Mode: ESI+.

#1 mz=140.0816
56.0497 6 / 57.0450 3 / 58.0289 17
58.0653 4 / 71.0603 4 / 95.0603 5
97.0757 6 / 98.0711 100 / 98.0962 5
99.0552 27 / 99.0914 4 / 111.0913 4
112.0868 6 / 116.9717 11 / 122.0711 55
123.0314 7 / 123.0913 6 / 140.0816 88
Composition C6H10N3O+; not identified further. Estimated probability 0.99. Eluted at 626 s.
Peak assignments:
140.0816 = C6H10N3O+ (precursor)
122.0711 = C6H8N3+ (H2O lost)
112.0868 = C5H10N3+ (CO lost)
99.0552 = C4H7N2O+ (C2H3N lost)
98.0711 = C4H8N3+ (C2H2O lost)
97.0757 = C5H9N2+ (HNCO lost)
95.0603 = C5H7N2+ (CH3NO lost)
71.0603 = C3H7N2+ (C3H3NO lost)
58.0653 = C3H8N+ (C3H2N2O lost)
58.0289 = C2H4NO+ (C4H6N2 lost)
56.0497 = C3H6N+ (C3H4N2O lost)

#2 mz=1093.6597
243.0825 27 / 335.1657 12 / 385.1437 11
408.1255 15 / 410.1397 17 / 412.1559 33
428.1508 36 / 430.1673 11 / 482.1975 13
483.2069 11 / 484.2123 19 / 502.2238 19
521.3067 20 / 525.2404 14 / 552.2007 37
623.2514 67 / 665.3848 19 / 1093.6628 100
Not annotated. Eluted at 624 s.

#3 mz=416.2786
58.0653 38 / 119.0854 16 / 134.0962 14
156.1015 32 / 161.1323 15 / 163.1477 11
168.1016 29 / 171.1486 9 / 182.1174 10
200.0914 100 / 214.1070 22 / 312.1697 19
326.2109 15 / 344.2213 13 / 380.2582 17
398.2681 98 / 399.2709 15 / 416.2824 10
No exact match. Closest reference: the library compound, CCC(C)c1c(O)c(C(=O)C2C3C(C)CC(C)CC3C=CC2C2(C)OC2C)c(O)n1C ([M+H]+ 430.2952), shifted by -14.0157 (-CH2). Formula C25H37NO4, [M+H]+. Treat the relationship as a lead only. Eluted at 638 s.
Peak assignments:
416.2824 = C25H38NO4+ (precursor)
398.2681 = C25H36NO3+ (H2O lost)
380.2582 = C25H34NO2+ (2 H2O lost)
344.2213 = C21H30NO3+ (C4H8O lost)
326.2109 = C21H28NO2+ (C4H10O2 lost)
214.1070 = C10H16NO4+
200.0914 = C9H14NO4+
182.1174 = C10H16NO2+
168.1016 = C9H14NO2+
163.1477 = C12H19+
161.1323 = C12H17+
156.1015 = C8H14NO2+
119.0854 = C9H11+

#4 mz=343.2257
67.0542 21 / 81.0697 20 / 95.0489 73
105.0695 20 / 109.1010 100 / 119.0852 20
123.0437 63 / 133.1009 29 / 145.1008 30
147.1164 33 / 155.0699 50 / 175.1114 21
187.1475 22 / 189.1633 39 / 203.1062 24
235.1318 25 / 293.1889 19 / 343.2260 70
Composition C22H31O3+; not identified further. Estimated probability 1.00. Eluted at 634 s.
Peak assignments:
343.2260 = C22H31O3+ (precursor)
293.1889 = C21H25O+ (CH6O2 lost)
235.1318 = C14H19O3+
203.1062 = C13H15O2+
189.1633 = C14H21+
187.1475 = C14H19+
175.1114 = C12H15O+
155.0699 = C8H11O3+
147.1164 = C11H15+
145.1008 = C11H13+
133.1009 = C10H13+
123.0437 = C7H7O2+
119.0852 = C9H11+
109.1010 = C8H13+
105.0695 = C8H9+
95.0489 = C6H7O+
81.0697 = C6H9+
67.0542 = C5H7+

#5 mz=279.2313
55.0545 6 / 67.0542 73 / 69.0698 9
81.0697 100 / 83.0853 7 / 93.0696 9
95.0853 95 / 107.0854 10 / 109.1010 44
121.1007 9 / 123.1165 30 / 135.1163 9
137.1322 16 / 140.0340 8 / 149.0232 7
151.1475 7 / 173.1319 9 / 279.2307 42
Composition C18H31O2+; not identified further. Class: Fatty Acyls. Estimated probability 1.00. Eluted at 633 s.
Peak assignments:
279.2307 = C18H31O2+ (precursor)
151.1475 = C11H19+
137.1322 = C10H17+
135.1163 = C10H15+
123.1165 = C9H15+
109.1010 = C8H13+
107.0854 = C8H11+
95.0853 = C7H11+
93.0696 = C7H9+
83.0853 = C6H11+
81.0697 = C6H9+
69.0698 = C5H9+
67.0542 = C5H7+
55.0545 = C4H7+

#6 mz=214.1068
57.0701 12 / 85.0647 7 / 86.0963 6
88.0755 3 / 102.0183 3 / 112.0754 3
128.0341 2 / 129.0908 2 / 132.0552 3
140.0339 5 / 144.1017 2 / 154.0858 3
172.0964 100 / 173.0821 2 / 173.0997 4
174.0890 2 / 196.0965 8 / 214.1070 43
Composition C10H16NO4+; not identified further. Estimated probability 1.00. Eluted at 636 s.
Peak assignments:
214.1070 = C10H16NO4+ (precursor)
196.0965 = C10H14NO3+ (H2O lost)
172.0964 = C8H14NO3+ (C2H2O lost)
140.0339 = C6H6NO3+ (C4H10O lost)
86.0963 = C5H12N+
85.0647 = C5H9O+
57.0701 = C4H9+

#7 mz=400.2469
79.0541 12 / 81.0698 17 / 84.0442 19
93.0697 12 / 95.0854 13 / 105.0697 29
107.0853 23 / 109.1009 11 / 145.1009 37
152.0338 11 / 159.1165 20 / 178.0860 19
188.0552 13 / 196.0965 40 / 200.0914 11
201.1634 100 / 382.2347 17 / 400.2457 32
[M+H]+ of C24H33NO4. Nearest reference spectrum Altersetin, CC=CC=CC1C=CC2CC(C)CCC2C1(C)C(O)=C1C(=O)C(C(C)O)N=C1O; the fit is partial, so an isomer is as likely. The isomer CC=CC=CC1C=CC2CC(C)CCC2C1(C)C(=O)c1c(O)[nH]c(C(C)O)c1O fits about as well. Eluted at 624 s.
Peak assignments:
400.2457 = C24H34NO4+ (precursor)
201.1634 = C15H21+
196.0965 = C10H14NO3+
178.0860 = C10H12NO2+
159.1165 = C12H15+
152.0338 = C7H6NO3+
145.1009 = C11H13+
109.1009 = C8H13+
107.0853 = C8H11+
105.0697 = C8H9+
95.0854 = C7H11+
93.0697 = C7H9+
84.0442 = C4H6NO+
81.0698 = C6H9+
79.0541 = C6H7+

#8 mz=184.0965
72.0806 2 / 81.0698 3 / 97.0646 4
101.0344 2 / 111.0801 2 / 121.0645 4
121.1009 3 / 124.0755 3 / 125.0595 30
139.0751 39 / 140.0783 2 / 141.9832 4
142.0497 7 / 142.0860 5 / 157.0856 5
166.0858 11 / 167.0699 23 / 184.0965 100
Ion C9H14NO3+, likely [M+H]+ of C9H13NO3; structure open. Estimated probability 0.91. Eluted at 638 s.
Peak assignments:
184.0965 = C9H14NO3+ (precursor)
167.0699 = C9H11O3+ (NH3 lost)
166.0858 = C9H12NO2+ (H2O lost)
157.0856 = C8H13O3+ (HCN lost)
142.0860 = C7H12NO2+ (C2H2O lost)
142.0497 = C6H8NO3+ (C3H6 lost)
139.0751 = C8H11O2+ (CH3NO lost)
125.0595 = C7H9O2+ (C2H5NO lost)
124.0755 = C7H10NO+ (C2H4O2 lost)
121.0645 = C8H9O+ (CH5NO2 lost)
111.0801 = C7H11O+ (C2H3NO2 lost)
97.0646 = C6H9O+ (C3H5NO2 lost)
81.0698 = C6H9+
72.0806 = C4H10N+
Chance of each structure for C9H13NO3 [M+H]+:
3-Aipta, CC(=O)C1=C(O)C(C(C)C)NC1=O 0.15
something else 0.85

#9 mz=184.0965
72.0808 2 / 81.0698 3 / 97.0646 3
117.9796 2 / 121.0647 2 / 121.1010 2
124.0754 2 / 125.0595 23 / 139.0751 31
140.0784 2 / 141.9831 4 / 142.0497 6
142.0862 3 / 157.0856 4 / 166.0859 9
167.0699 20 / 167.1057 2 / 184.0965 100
Composition C9H14NO3+; not identified further. Estimated probability 0.99. Eluted at 627 s.
Peak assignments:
184.0965 = C9H14NO3+ (precursor)
167.0699 = C9H11O3+ (NH3 lost)
166.0859 = C9H12NO2+ (H2O lost)
157.0856 = C8H13O3+ (HCN lost)
142.0862 = C7H12NO2+ (C2H2O lost)
142.0497 = C6H8NO3+ (C3H6 lost)
139.0751 = C8H11O2+ (CH3NO lost)
125.0595 = C7H9O2+ (C2H5NO lost)
124.0754 = C7H10NO+ (C2H4O2 lost)
121.0647 = C8H9O+ (CH5NO2 lost)
97.0646 = C6H9O+ (C3H5NO2 lost)
81.0698 = C6H9+
72.0808 = C4H10N+
Chance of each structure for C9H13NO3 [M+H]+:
3-Aipta, CC(=O)C1=C(O)C(C(C)C)NC1=O 0.10
something else 0.90

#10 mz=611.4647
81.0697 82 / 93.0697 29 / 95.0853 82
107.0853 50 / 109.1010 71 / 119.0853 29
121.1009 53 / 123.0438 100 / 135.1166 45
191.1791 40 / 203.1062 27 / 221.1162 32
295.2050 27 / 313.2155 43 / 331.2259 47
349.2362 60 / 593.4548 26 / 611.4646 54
Best ion formula, uncertain: C39H63O5+. Another ion of the same compound would help confirm this. Estimated probability 0.73. Eluted at 630 s.
Peak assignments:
611.4646 = C39H63O5+ (precursor)
593.4548 = C39H61O4+ (H2O lost)
349.2362 = C21H33O4+
331.2259 = C21H31O3+
313.2155 = C21H29O2+
295.2050 = C21H27O+
221.1162 = C13H17O3+
203.1062 = C13H15O2+
191.1791 = C14H23+
135.1166 = C10H15+
123.0438 = C7H7O2+
119.0853 = C9H11+
109.1010 = C8H13+
107.0853 = C8H11+
95.0853 = C7H11+
93.0697 = C7H9+
81.0697 = C6H9+

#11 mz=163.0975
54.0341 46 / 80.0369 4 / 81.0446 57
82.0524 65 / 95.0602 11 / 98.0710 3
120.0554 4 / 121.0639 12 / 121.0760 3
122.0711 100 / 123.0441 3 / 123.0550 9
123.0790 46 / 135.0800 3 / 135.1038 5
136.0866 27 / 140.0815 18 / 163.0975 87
Composition C8H11N4+; not identified further. Estimated probability 1.00. Eluted at 639 s.
Peak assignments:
163.0975 = C8H11N4+ (precursor)
136.0866 = C7H10N3+ (HCN lost)
123.0790 = C6H9N3+•
122.0711 = C6H8N3+ (C2H3N lost)
121.0639 = C6H7N3+•
120.0554 = C6H6N3+ (C2H5N lost)
95.0602 = C5H7N2+ (C3H4N2 lost)
81.0446 = C4H5N2+ (C4H6N2 lost)
54.0341 = C3H4N+

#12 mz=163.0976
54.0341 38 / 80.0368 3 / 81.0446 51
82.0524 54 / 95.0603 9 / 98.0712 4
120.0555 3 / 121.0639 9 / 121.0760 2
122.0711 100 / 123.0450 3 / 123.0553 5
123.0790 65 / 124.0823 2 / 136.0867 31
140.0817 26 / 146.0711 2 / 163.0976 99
Composition C8H11N4+; not identified further. Estimated probability 1.00. Eluted at 628 s.
Peak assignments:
163.0976 = C8H11N4+ (precursor)
136.0867 = C7H10N3+ (HCN lost)
123.0790 = C6H9N3+•
122.0711 = C6H8N3+ (C2H3N lost)
98.0712 = C4H8N3+ (C4H3N lost)
95.0603 = C5H7N2+ (C3H4N2 lost)
81.0446 = C4H5N2+ (C4H6N2 lost)
54.0341 = C3H4N+

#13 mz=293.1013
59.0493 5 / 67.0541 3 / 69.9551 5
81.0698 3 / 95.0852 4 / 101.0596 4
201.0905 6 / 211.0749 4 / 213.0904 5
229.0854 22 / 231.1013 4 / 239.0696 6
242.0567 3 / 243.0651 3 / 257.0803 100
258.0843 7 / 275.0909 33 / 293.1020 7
Level 3: C15H16O6 | [M+H]+ | Altenuene or isomer | c12cc(OC)cc(O)c1C(=O)OC1(C)CC(O)C(O)C=C21. Compound class: Benzopyrans. Eluted at 640 s.
Peak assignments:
293.1020 = C15H17O6+ (precursor)
275.0909 = C15H15O5+ (H2O lost)
257.0803 = C15H13O4+ (2 H2O lost)
239.0696 = C15H11O3+ (3 H2O lost)
231.1013 = C14H15O3+ (CH2O3 lost)
229.0854 = C14H13O3+ (CH2O2 + H2O lost)
213.0904 = C14H13O2+ (CH4O4 lost)

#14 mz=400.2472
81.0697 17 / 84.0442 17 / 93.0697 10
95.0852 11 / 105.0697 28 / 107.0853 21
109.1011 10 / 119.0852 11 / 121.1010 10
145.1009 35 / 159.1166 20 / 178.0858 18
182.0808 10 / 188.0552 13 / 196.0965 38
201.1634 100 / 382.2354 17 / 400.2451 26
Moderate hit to Altersetin, CC=CC=CC1C=CC2CC(C)CCC2C1(C)C(O)=C1C(=O)C(C(C)O)N=C1O; C24H33NO4 as [M+H]+. The formula is firmer than the structure. Alternative with the same formula: CC=CC=CC1C=CC2CC(C)CCC2C1(C)C(=O)c1c(O)[nH]c(C(C)O)c1O. (Pyrrolines). Eluted at 635 s.
Peak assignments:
400.2451 = C24H34NO4+ (precursor)
201.1634 = C15H21+
196.0965 = C10H14NO3+
182.0808 = C9H12NO3+
178.0858 = C10H12NO2+
159.1166 = C12H15+
145.1009 = C11H13+
119.0852 = C9H11+
109.1011 = C8H13+
107.0853 = C8H11+
105.0697 = C8H9+
95.0852 = C7H11+
93.0697 = C7H9+
84.0442 = C4H6NO+
81.0697 = C6H9+

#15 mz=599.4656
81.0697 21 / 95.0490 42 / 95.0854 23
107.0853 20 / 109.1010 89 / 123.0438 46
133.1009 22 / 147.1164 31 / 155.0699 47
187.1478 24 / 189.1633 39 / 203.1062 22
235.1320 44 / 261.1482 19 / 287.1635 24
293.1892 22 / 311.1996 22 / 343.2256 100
Best ion formula, uncertain: C38H63O5+. Estimated probability 0.64. Eluted at 633 s.
Peak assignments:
343.2256 = C22H31O3+
311.1996 = C21H27O2+
293.1892 = C21H25O+
287.1635 = C18H23O3+
261.1482 = C16H21O3+
235.1320 = C14H19O3+
203.1062 = C13H15O2+
189.1633 = C14H21+
187.1478 = C14H19+
155.0699 = C8H11O3+
147.1164 = C11H15+
133.1009 = C10H13+
123.0438 = C7H7O2+
109.1010 = C8H13+
107.0853 = C8H11+
95.0854 = C7H11+
95.0490 = C6H7O+
81.0697 = C6H9+

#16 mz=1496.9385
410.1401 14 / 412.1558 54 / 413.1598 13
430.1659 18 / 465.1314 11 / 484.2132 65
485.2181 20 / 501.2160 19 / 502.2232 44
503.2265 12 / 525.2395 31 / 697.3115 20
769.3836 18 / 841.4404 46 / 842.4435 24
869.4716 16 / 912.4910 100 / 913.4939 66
Unknown. Eluted at 633 s.

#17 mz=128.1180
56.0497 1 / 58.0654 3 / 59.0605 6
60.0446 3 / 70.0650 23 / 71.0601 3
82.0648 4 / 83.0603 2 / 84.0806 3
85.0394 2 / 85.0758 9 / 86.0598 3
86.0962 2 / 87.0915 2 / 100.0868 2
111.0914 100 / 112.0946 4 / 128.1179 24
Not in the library, but it fragments like 1-Methylhistamine (Cn1cnc(CCN)c1) offset by +2.0157 = +H2. That gives C6H13N3 ([M+H]+). Treat the relationship as a lead only. Eluted at 637 s.
Peak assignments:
128.1179 = C6H14N3+ (precursor)
111.0914 = C6H11N2+ (NH3 lost)
84.0806 = C5H10N+ (CH4N2 lost)
83.0603 = C4H7N2+ (C2H7N lost)
82.0648 = C5H8N+ (CH6N2 lost)
70.0650 = C4H8N+ (C2H6N2 lost)
58.0654 = C3H8N+ (C3H6N2 lost)
56.0497 = C3H6N+ (C3H8N2 lost)

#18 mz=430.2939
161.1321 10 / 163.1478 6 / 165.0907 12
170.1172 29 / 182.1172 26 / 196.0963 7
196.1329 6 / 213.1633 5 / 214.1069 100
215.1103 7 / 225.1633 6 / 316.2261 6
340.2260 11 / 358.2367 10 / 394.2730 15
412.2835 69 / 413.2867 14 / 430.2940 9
Level 2: C26H39NO4 | [M+H]+ | c1(C(C)CC)c(O)c(C(=O)C2C3C(C)CC(C)CC3C=CC2C2(C)OC2C)c(O)n1C. Eluted at 632 s.
Peak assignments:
430.2940 = C26H40NO4+ (precursor)
412.2835 = C26H38NO3+ (H2O lost)
394.2730 = C26H36NO2+ (2 H2O lost)
358.2367 = C22H32NO3+ (piece *C1C=CC2CC(C)CC(C)C2C1C(=O)c1c(O)c(C(C)CC)n(C)c1O)
340.2260 = C22H30NO2+ (C4H10O2 lost)
316.2261 = C20H30NO2+
225.1633 = C17H21+
214.1069 = C10H16NO4+
213.1633 = C16H21+
196.1329 = C11H18NO2+
196.0963 = C10H14NO3+ (piece *C(=O)c1c(O)c(C(C)CC)n(C)c1O)
182.1172 = C10H16NO2+
170.1172 = C9H16NO2+ (piece *c1c(O)c(C(C)CC)n(C)c1O)
163.1478 = C12H19+
161.1321 = C12H17+

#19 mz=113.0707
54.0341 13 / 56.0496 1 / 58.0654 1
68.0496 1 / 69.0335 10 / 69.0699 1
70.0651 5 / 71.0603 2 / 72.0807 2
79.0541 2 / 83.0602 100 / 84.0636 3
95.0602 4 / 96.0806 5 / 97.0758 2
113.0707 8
Composition C5H9N2O+; not identified further. Estimated probability 1.00. Eluted at 631 s.
Peak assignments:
113.0707 = C5H9N2O+ (precursor)
83.0602 = C4H7N2+ (CH2O lost)
70.0651 = C4H8N+ (HNCO lost)
69.0335 = C4H5O+ (CH4N2 lost)
54.0341 = C3H4N+ (C2H5NO lost)

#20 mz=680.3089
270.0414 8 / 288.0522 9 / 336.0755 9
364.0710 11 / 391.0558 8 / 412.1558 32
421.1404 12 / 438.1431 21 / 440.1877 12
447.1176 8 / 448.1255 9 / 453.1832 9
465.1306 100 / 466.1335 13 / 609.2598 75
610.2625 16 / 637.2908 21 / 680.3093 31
No confident match or formula. Eluted at 633 s.

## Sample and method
Source: Alternaria
MS platform: Q Exactive
Material: fungal culture extract
Time: 3 weeks
Method: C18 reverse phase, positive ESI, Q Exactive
Extract: ethyl acetate
Project: Chemical and Genetic Fungal Diversity
Repository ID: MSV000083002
